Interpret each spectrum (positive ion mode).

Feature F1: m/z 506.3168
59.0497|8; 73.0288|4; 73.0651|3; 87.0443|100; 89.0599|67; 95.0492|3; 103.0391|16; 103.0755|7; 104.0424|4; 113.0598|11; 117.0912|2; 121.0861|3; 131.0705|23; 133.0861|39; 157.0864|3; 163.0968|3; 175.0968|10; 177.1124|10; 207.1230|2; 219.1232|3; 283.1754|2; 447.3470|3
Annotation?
Likely formula C21H44O12 ([M+NH4]+, ion C21H48NO12+). Likely class: Organooxygen compounds. (p = 0.96). tR 168 s.
Fragment ions: 175.0968 C8H15O4+; 131.0705 C6H11O3+; 113.0598 C6H9O2+; 103.0755 C5H11O2+; 103.0391 C4H7O3+; 89.0599 C4H9O2+; 87.0443 C4H7O2+; 59.0497 C3H7O+

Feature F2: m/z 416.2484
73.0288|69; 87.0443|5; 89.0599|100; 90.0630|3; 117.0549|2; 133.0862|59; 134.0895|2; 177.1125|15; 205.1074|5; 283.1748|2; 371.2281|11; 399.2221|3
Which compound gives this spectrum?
Likely formula C17H34O10 ([M+NH4]+, ion C17H38NO10+). Likely class: Carboxylic acids and derivatives. (p = 0.90). tR 169 s.
Fragment ions: 371.2281 C16H35O9+ (CH3NO lost); 205.1074 C9H17O5+; 89.0599 C4H9O2+; 87.0443 C4H7O2+; 73.0288 C3H5O2+
Ranked candidates for C17H34O10 [M+NH4]+: O=COCCOCCOCCOCCOCCOCCOCCOCCO (in silico), p=21%; other, p=79%

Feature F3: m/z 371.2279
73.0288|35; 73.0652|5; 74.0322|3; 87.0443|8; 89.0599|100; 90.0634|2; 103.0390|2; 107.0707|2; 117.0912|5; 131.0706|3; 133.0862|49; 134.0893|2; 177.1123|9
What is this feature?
[M+H]+ of C16H34O9: Octaethylene glycol, OCCOCCOCCOCCOCCOCCOCCOCCO, or an isomer much like it. Likely class: Organooxygen compounds. (p = 0.90). tR 177 s.
Fragment ions: 117.0912 C6H13O2+; 89.0599 C4H9O2+; 87.0443 C4H7O2+; 73.0652 C4H9O+; 73.0288 C3H5O2+
Ranked candidates for C16H34O9 [M+H]+: Octaethylene glycol, OCCOCCOCCOCCOCCOCCOCCOCCO, p=45%; other, p=55%

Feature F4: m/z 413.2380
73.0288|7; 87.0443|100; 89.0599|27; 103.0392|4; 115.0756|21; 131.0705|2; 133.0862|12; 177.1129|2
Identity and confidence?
Likely formula C18H36O10 ([M+H]+, ion C18H37O10+). (p = 0.97). tR 179 s.
Fragment ions: 115.0756 C6H11O2+; 89.0599 C4H9O2+; 87.0443 C4H7O2+; 73.0288 C3H5O2+
Ranked candidates for C18H36O10 [M+H]+: CC(=O)OCCOCCOCCOCCOCCOCCOCCOCCO (in silico), p=15%; OCCOCCOCCOC=COCCOCCOCCOCCOCCO, p=8%; COC(=O)CCOCCOCCOCCOCCOCCOCCOCCO, p=7%; other, p=70%

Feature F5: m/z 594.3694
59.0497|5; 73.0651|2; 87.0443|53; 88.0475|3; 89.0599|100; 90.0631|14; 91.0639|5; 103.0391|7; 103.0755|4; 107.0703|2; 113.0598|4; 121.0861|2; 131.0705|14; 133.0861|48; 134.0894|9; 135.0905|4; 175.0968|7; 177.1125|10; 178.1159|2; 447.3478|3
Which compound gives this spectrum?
Likely formula C25H52O14 ([M+NH4]+, ion C25H56NO14+). (p = 0.81). tR 179 s.
Fragment ions: 175.0968 C8H15O4+; 131.0705 C6H11O3+; 113.0598 C6H9O2+; 103.0755 C5H11O2+; 103.0391 C4H7O3+; 89.0599 C4H9O2+; 87.0443 C4H7O2+; 59.0497 C3H7O+

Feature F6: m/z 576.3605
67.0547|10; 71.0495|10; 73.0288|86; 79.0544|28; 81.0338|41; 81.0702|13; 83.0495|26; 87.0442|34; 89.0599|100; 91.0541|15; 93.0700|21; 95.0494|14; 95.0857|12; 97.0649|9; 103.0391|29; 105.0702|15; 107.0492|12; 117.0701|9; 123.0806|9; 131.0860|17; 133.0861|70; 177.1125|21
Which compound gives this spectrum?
Likely formula C25H50O13 ([M+NH4]+, ion C25H54NO13+). (p = 0.94). tR 190 s.
Fragment ions: 131.0860 C10H11+; 123.0806 C8H11O+; 117.0701 C9H9+; 107.0492 C7H7O+; 105.0702 C8H9+; 103.0391 C4H7O3+; 97.0649 C6H9O+; 95.0857 C7H11+; 95.0494 C6H7O+; 93.0700 C7H9+; 91.0541 C7H7+; 89.0599 C4H9O2+; 87.0442 C4H7O2+; 83.0495 C5H7O+; 81.0702 C6H9+; 81.0338 C5H5O+; 79.0544 C6H7+; 73.0288 C3H5O2+; 71.0495 C4H7O+; 67.0547 C5H7+
Ranked candidates for C25H50O13 [M+NH4]+: CCOC(=O)CCOCCOCCOCCOCCOCCOCCOCCOCCOCCOCCO, p=34%; CCOCCOCCOCCOCCOCCOCCOCCOCCOCCOCCOCC(=O)OC, p=6%; other, p=60%

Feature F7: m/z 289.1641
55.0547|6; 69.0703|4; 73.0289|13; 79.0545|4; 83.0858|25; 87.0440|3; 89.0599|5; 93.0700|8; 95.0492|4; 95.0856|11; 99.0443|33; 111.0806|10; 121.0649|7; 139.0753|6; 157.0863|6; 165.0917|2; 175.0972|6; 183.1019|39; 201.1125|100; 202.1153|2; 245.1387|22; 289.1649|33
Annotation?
Likely formula C14H24O6 ([M+H]+, ion C14H25O6+). (p = 0.96). tR 198 s.
Fragment ions: 289.1649 precursor; 245.1387 C12H21O5+ (C2H4O lost); 201.1125 C10H17O4+ (C4H8O2 lost); 183.1019 C10H15O3+; 175.0972 C8H15O4+; 157.0863 C8H13O3+; 139.0753 C8H11O2+; 121.0649 C8H9O+; 111.0806 C7H11O+; 99.0443 C5H7O2+; 95.0856 C7H11+; 93.0700 C7H9+; 89.0599 C4H9O2+; 83.0858 C6H11+; 79.0545 C6H7+; 73.0289 C3H5O2+; 69.0703 C5H9+; 55.0547 C4H7+
Ranked candidates for C14H24O6 [M+H]+: O=C1CCCCCCC(=O)OCCOCCOCCO1 (in silico), p=16%; other, p=84%

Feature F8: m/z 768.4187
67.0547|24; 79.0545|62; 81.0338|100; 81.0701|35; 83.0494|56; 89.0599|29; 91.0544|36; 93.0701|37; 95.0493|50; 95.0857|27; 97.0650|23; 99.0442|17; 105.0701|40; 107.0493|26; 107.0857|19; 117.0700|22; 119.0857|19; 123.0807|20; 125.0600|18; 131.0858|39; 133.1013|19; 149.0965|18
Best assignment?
Level 4: C39H58O14 | [M+NH4]+. tR 200 s.
Fragment ions: 149.0965 C10H13O+; 131.0858 C10H11+; 125.0600 C7H9O2+; 123.0807 C8H11O+; 119.0857 C9H11+; 117.0700 C9H9+; 107.0857 C8H11+; 107.0493 C7H7O+; 105.0701 C8H9+; 99.0442 C5H7O2+; 97.0650 C6H9O+; 95.0857 C7H11+; 95.0493 C6H7O+; 93.0701 C7H9+; 91.0544 C7H7+; 89.0599 C4H9O2+; 83.0494 C5H7O+; 81.0701 C6H9+; 81.0338 C5H5O+; 79.0545 C6H7+; 67.0547 C5H7+

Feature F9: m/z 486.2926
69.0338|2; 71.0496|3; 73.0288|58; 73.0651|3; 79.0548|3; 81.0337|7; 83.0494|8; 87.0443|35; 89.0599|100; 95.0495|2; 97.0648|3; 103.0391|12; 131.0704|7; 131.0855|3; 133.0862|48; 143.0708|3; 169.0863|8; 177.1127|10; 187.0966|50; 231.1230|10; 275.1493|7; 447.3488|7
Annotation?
Likely formula C21H40O11 ([M+NH4]+, ion C21H44NO11+). (p = 0.91). tR 205 s.
Fragment ions: 231.1230 C11H19O5+; 187.0966 C9H15O4+; 169.0863 C9H13O3+; 131.0704 C6H11O3+; 103.0391 C4H7O3+; 89.0599 C4H9O2+; 87.0443 C4H7O2+; 83.0494 C5H7O+; 81.0337 C5H5O+; 73.0288 C3H5O2+

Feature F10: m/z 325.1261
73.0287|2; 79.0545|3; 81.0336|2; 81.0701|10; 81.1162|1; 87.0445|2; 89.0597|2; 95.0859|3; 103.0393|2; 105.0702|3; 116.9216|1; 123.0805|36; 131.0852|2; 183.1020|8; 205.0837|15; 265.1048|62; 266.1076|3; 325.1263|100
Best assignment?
Likely formula C14H22O7 ([M+Na]+, ion C14H22NaO7+). (p = 1.00). tR 218 s.
Fragment ions: 325.1263 precursor; 265.1048 C12H18NaO5+ (C2H4O2 lost); 205.0837 C10H14NaO3+; 183.1020 C10H15O3+; 123.0805 C8H11O+; 105.0702 C8H9+; 95.0859 C7H11+; 81.0701 C6H9+; 79.0545 C6H7+
Ranked candidates for C14H22O7 [M+Na]+: (5,6-diacetyloxy-3,4-dimethyloxan-2-yl)methyl acetate, CC(=O)OCC1OC(OC(C)=O)C(OC(C)=O)C(C)C1C, p=19%; CC(=O)OCC(OC(C)=O)C1CCC(C(C)OC(C)=O)O1, p=7%; (3,6-diacetyloxy-4,5-dimethyloxan-2-yl)methyl acetate, CC(=O)OCC1OC(OC(C)=O)C(C)C(C)C1OC(C)=O, p=6%; (3,4-diacetyloxy-5,6-dimethyloxan-2-yl)methyl acetate, CC(=O)OCC1OC(C)C(C)C(OC(C)=O)C1OC(C)=O, p=5%; (3,5-diacetyloxy-4,6-dimethyloxan-2-yl)methyl acetate, CC(=O)OCC1OC(C)C(OC(C)=O)C(C)C1OC(C)=O, p=5%; other, p=58%

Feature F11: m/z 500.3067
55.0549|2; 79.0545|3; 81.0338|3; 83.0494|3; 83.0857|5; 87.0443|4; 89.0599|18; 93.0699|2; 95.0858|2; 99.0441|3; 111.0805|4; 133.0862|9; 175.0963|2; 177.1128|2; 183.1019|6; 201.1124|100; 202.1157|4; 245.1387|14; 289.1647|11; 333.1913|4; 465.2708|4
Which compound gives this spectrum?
Likely formula C22H42O11 ([M+NH4]+, ion C22H46NO11+). (p = 0.96). tR 221 s.
Fragment ions: 465.2708 C22H41O10+ (H2O + NH3 lost); 245.1387 C12H21O5+; 201.1124 C10H17O4+; 183.1019 C10H15O3+; 111.0805 C7H11O+; 89.0599 C4H9O2+; 87.0443 C4H7O2+; 83.0857 C6H11+

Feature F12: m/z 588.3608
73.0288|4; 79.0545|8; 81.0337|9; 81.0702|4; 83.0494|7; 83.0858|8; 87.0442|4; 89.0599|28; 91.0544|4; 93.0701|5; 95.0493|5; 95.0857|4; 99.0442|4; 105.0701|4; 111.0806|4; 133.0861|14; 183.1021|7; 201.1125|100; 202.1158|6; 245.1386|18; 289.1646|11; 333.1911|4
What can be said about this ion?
Likely formula C26H50O13 ([M+NH4]+, ion C26H54NO13+). Likely class: Fatty Acyls. (p = 0.95). tR 227 s.
Fragment ions: 289.1646 C14H25O6+; 245.1386 C12H21O5+; 201.1125 C10H17O4+; 183.1021 C10H15O3+; 111.0806 C7H11O+; 105.0701 C8H9+; 99.0442 C5H7O2+; 95.0857 C7H11+; 95.0493 C6H7O+; 93.0701 C7H9+; 89.0599 C4H9O2+; 83.0858 C6H11+; 83.0494 C5H7O+; 81.0702 C6H9+; 81.0337 C5H5O+; 79.0545 C6H7+
Ranked candidates for C26H50O13 [M+NH4]+: O=C(CCCCCCC(=O)OCCOCCOCCOCCOCCO)OCCOCCOCCOCCO (in silico), p=19%; other, p=81%

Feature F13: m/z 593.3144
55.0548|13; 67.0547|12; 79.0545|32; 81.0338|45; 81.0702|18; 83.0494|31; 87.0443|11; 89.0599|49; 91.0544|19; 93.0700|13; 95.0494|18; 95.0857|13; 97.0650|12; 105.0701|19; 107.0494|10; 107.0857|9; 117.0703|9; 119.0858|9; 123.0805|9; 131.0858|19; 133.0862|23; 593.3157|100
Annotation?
Likely formula C26H50O13 ([M+Na]+, ion C26H50NaO13+). Another ion of the same compound would help confirm this. (p = 0.92). tR 228 s.
Fragment ions: 593.3157 precursor; 131.0858 C10H11+; 123.0805 C8H11O+; 119.0858 C9H11+; 117.0703 C9H9+; 107.0857 C8H11+; 107.0494 C7H7O+; 105.0701 C8H9+; 97.0650 C6H9O+; 95.0857 C7H11+; 95.0494 C6H7O+; 93.0700 C7H9+; 91.0544 C7H7+; 89.0599 C4H9O2+; 87.0443 C4H7O2+; 83.0494 C5H7O+; 81.0702 C6H9+; 81.0338 C5H5O+; 79.0545 C6H7+; 67.0547 C5H7+; 55.0548 C4H7+

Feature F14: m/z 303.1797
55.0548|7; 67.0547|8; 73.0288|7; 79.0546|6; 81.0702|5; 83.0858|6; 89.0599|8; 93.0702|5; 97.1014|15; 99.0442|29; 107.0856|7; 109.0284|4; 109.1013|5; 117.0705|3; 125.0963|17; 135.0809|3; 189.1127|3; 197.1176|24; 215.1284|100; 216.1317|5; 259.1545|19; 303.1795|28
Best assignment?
Likely formula C15H26O6 ([M+H]+, ion C15H27O6+). (p = 0.90). tR 230 s.
Fragment ions: 303.1795 precursor; 259.1545 C13H23O5+ (C2H4O lost); 215.1284 C11H19O4+ (C4H8O2 lost); 197.1176 C11H17O3+; 125.0963 C8H13O+; 109.1013 C8H13+; 107.0856 C8H11+; 99.0442 C5H7O2+; 97.1014 C7H13+; 93.0702 C7H9+; 89.0599 C4H9O2+; 83.0858 C6H11+; 81.0702 C6H9+; 79.0546 C6H7+; 73.0288 C3H5O2+; 67.0547 C5H7+; 55.0548 C4H7+
Ranked candidates for C15H26O6 [M+H]+: O=C1CCCCCCCC(=O)OCCOCCOCCO1 (in silico), p=17%; other, p=83%

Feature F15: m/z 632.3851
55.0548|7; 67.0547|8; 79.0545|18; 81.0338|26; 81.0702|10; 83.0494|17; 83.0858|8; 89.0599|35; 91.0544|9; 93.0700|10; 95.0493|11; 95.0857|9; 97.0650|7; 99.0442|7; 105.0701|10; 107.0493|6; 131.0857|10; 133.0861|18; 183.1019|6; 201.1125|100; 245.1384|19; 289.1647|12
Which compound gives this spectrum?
Likely formula C28H54O14 ([M+NH4]+, ion C28H58NO14+). (p = 0.96). tR 230 s.
Fragment ions: 289.1647 C14H25O6+; 245.1384 C12H21O5+; 201.1125 C10H17O4+; 183.1019 C10H15O3+; 131.0857 C10H11+; 107.0493 C7H7O+; 105.0701 C8H9+; 99.0442 C5H7O2+; 97.0650 C6H9O+; 95.0857 C7H11+; 95.0493 C6H7O+; 93.0700 C7H9+; 91.0544 C7H7+; 89.0599 C4H9O2+; 83.0858 C6H11+; 83.0494 C5H7O+; 81.0702 C6H9+; 81.0338 C5H5O+; 79.0545 C6H7+; 67.0547 C5H7+; 55.0548 C4H7+

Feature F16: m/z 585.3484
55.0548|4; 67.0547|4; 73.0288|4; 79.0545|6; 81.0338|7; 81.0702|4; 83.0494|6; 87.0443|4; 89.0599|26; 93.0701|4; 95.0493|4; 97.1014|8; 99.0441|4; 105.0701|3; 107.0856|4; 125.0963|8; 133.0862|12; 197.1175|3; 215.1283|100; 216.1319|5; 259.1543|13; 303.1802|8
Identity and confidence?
The ion is C27H53O13+. (p = 0.94). tR 244 s.
Fragment ions: 303.1802 C15H27O6+; 259.1543 C13H23O5+; 215.1283 C11H19O4+; 125.0963 C8H13O+; 99.0441 C5H7O2+; 97.1014 C7H13+; 89.0599 C4H9O2+; 83.0494 C5H7O+; 81.0338 C5H5O+; 79.0545 C6H7+

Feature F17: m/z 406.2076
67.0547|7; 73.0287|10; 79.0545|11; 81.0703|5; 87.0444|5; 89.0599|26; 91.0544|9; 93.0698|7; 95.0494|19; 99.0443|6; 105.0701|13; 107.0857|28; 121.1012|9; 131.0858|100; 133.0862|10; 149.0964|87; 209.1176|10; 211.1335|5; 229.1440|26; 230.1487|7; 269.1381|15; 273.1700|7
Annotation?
Likely formula C18H28O9 ([M+NH4]+, ion C18H32NO9+). (p = 0.97). tR 248 s.
Fragment ions: 273.1700 C14H25O5+; 269.1381 C14H21O5+; 229.1440 C12H21O4+; 211.1335 C12H19O3+; 209.1176 C12H17O3+; 149.0964 C10H13O+; 131.0858 C10H11+; 121.1012 C9H13+; 107.0857 C8H11+; 105.0701 C8H9+; 99.0443 C5H7O2+; 95.0494 C6H7O+; 93.0698 C7H9+; 91.0544 C7H7+; 89.0599 C4H9O2+; 87.0444 C4H7O2+; 81.0703 C6H9+; 79.0545 C6H7+; 73.0287 C3H5O2+; 67.0547 C5H7+

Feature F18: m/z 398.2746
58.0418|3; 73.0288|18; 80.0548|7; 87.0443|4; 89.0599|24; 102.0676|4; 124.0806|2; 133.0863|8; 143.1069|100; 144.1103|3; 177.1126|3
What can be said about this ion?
Likely formula C18H36O8 ([M+NH4]+, ion C18H40NO8+). (p = 0.99). tR 264 s.
Fragment ions: 143.1069 C8H15O2+; 89.0599 C4H9O2+; 87.0443 C4H7O2+; 73.0288 C3H5O2+

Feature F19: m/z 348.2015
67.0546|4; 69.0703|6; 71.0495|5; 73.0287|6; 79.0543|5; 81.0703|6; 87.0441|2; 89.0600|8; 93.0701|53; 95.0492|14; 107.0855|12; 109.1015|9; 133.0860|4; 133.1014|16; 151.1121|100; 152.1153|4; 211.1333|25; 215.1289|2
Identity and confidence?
Likely formula C16H26O7 ([M+NH4]+, ion C16H30NO7+). (p = 0.98). tR 269 s.
Fragment ions: 211.1333 C12H19O3+; 151.1121 C10H15O+; 109.1015 C8H13+; 107.0855 C8H11+; 95.0492 C6H7O+; 93.0701 C7H9+; 89.0600 C4H9O2+; 81.0703 C6H9+; 79.0543 C6H7+; 73.0287 C3H5O2+; 71.0495 C4H7O+; 69.0703 C5H9+; 67.0546 C5H7+

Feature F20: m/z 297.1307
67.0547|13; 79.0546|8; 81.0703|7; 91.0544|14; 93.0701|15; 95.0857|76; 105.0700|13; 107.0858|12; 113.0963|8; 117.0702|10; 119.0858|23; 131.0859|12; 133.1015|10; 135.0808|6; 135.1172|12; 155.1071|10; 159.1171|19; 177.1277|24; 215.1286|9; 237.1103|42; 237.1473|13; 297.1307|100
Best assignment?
The ion is C13H22NaO6+. Another ion of the same compound would help confirm this. (p = 0.92). tR 275 s.
Fragment ions: 297.1307 precursor; 237.1103 C11H18NaO4+ (C2H4O2 lost); 215.1286 C11H19O4+ (C2H3NaO2 lost); 177.1277 C12H17O+; 159.1171 C12H15+; 155.1071 C9H15O2+; 135.1172 C10H15+; 135.0808 C9H11O+; 131.0859 C10H11+; 119.0858 C9H11+; 117.0702 C9H9+; 113.0963 C7H13O+; 107.0858 C8H11+; 105.0700 C8H9+; 95.0857 C7H11+; 93.0701 C7H9+; 91.0544 C7H7+; 81.0703 C6H9+; 79.0546 C6H7+; 67.0547 C5H7+

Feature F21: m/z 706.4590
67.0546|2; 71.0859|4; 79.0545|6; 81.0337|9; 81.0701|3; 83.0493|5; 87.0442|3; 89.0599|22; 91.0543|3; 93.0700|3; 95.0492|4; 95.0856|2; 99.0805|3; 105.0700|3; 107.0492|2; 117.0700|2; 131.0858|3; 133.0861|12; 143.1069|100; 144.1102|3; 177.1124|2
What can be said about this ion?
Likely formula C32H64O15 ([M+NH4]+, ion C32H68NO15+). (p = 0.95). tR 278 s.
Fragment ions: 143.1069 C8H15O2+; 95.0492 C6H7O+; 89.0599 C4H9O2+; 83.0493 C5H7O+; 81.0337 C5H5O+; 79.0545 C6H7+
Ranked candidates for C32H64O15 [M+NH4]+: CCCCCC(=O)OCCOCCOCCOCCOCCOCCOCCOCCOCCOCCOCCOCCOCCO (in silico), p=18%; other, p=82%

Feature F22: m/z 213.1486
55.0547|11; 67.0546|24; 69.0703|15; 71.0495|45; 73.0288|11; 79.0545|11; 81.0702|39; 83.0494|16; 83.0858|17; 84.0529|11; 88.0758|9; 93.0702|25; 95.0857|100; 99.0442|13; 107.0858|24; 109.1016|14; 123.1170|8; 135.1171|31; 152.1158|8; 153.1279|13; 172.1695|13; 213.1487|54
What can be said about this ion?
The ion is C12H21O3+. (p = 1.00). tR 278 s.
Fragment ions: 213.1487 precursor; 153.1279 C10H17O+ (C2H4O2 lost); 135.1171 C10H15+ (C2H6O3 lost); 123.1170 C9H15+ (C3H6O3 lost); 109.1016 C8H13+; 107.0858 C8H11+; 99.0442 C5H7O2+; 95.0857 C7H11+; 93.0702 C7H9+; 83.0858 C6H11+; 83.0494 C5H7O+; 81.0702 C6H9+; 79.0545 C6H7+; 73.0288 C3H5O2+; 71.0495 C4H7O+; 69.0703 C5H9+; 67.0546 C5H7+; 55.0547 C4H7+

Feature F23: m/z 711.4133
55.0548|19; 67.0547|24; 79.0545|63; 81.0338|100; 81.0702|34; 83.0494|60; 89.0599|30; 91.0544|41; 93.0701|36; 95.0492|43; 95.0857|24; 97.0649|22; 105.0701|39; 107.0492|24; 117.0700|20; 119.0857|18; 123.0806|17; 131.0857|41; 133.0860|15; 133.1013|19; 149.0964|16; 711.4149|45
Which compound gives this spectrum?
Likely formula C32H64O15 ([M+Na]+, ion C32H64NaO15+). Another ion of the same compound would help confirm this. (p = 0.92). tR 279 s.
Fragment ions: 711.4149 precursor; 149.0964 C10H13O+; 131.0857 C10H11+; 123.0806 C8H11O+; 119.0857 C9H11+; 117.0700 C9H9+; 107.0492 C7H7O+; 105.0701 C8H9+; 97.0649 C6H9O+; 95.0857 C7H11+; 95.0492 C6H7O+; 93.0701 C7H9+; 91.0544 C7H7+; 89.0599 C4H9O2+; 83.0494 C5H7O+; 81.0702 C6H9+; 81.0338 C5H5O+; 79.0545 C6H7+; 67.0547 C5H7+; 55.0548 C4H7+

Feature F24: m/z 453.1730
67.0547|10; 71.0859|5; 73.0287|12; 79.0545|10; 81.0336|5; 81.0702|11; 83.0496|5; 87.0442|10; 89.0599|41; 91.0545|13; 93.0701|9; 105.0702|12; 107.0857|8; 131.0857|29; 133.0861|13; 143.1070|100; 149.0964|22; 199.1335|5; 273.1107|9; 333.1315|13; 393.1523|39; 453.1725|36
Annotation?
Likely formula C20H30O10 ([M+Na]+, ion C20H30NaO10+). (p = 0.97). tR 283 s.
Fragment ions: 453.1725 precursor; 393.1523 C18H26NaO8+ (C2H4O2 lost); 333.1315 C16H22NaO6+; 273.1107 C14H18NaO4+; 199.1335 C11H19O3+; 149.0964 C10H13O+; 143.1070 C8H15O2+; 131.0857 C10H11+; 107.0857 C8H11+; 105.0702 C8H9+; 93.0701 C7H9+; 91.0545 C7H7+; 89.0599 C4H9O2+; 87.0442 C4H7O2+; 83.0496 C5H7O+; 81.0702 C6H9+; 81.0336 C5H5O+; 79.0545 C6H7+; 73.0287 C3H5O2+; 71.0859 C5H11+; 67.0547 C5H7+

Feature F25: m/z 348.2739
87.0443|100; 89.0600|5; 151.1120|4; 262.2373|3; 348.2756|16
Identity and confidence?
Best ion formula, uncertain: C18H38NO5+. (p = 0.58). tR 287 s.
Fragment ions: 348.2756 precursor; 151.1120 C10H15O+; 87.0443 C4H7O2+

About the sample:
Acquired on: Q Exactive
Run type: blank
Method: C18 RP-UHPLC Q Exactive positive
Project: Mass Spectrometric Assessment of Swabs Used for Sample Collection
